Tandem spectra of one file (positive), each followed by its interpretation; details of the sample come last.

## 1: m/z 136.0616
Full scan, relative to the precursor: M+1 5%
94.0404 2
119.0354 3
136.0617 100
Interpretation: Ion formula C5H6N5+; adduct and structure open. May be an in-source fragment. Estimated probability 1.00. RT 974 s. Collision energy 30.
Peak formulas, by exact mass: 136.0617: C5H6N5+ (precursor); 119.0354: C5H3N4+ (NH3 lost); 94.0404: C4H4N3+ (CH2N2 lost)

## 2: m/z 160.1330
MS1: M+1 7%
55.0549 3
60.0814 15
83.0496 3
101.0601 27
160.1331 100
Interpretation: Ion formula C8H18NO2+; adduct and structure open. Estimated probability 1.00. RT 974 s. Collision energy 30.
Peak formulas, by exact mass: 160.1331: C8H18NO2+ (precursor); 101.0601: C5H9O2+ (C3H9N lost); 83.0496: C5H7O+ (C3H11NO lost); 60.0814: C3H10N+ (C5H8O2 lost); 55.0549: C4H7+ (C4H11NO2 lost)

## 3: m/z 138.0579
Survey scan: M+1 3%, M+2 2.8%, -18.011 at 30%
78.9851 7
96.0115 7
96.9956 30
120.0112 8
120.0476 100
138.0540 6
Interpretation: Unknown. RT 975 s. Collision energy 30.

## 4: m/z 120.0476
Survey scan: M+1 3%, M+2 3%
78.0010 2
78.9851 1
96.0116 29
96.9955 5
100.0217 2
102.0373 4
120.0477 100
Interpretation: No confident match or formula. RT 975 s. Collision energy 30.

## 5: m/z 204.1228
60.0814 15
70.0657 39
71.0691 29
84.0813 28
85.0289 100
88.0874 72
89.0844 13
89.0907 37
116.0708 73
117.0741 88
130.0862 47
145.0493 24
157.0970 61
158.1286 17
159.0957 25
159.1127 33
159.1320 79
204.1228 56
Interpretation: Ion formula C9H18NO4+; adduct and structure open. Estimated probability 0.99. RT 976 s. Collision energy 30.
Structure candidates, most likely first: Acetylcarnitine, CC(=O)OC(CC(=O)O)C[N+](C)(C)C as [M+H]+, p=0.16; 4-acetyloxy-4-oxo-1-(trimethylazaniumyl)butan-2-olate, CC(=O)OC(=O)CC([O-])C[N+](C)(C)C as [M+H]+, p=0.03; other, p=0.81
Peak formulas, by exact mass: 204.1228: C9H18NO4+ (precursor); 145.0493: C6H9O4+ (C3H9N lost); 130.0862: C6H12NO2+ (C3H6O2 lost); 116.0708: C5H10NO2+ (C4H8O2 lost); 85.0289: C4H5O2+ (C5H13NO2 lost); 84.0813: C5H10N+ (C4H8O4 lost); 70.0657: C4H8N+ (C5H10O4 lost); 60.0814: C3H10N+ (C6H8O4 lost)

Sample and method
Species: Mus musculus
Acquired on: Thermo Q Exactive HF-X Orbitrap
Genotype: hepatic Pptc7 knockout
Extract: acetonitrile/methanol/water 4/4/2
Treatment: fasting 18 h
Material: Liver
Method: HILIC positive mode
Dataset: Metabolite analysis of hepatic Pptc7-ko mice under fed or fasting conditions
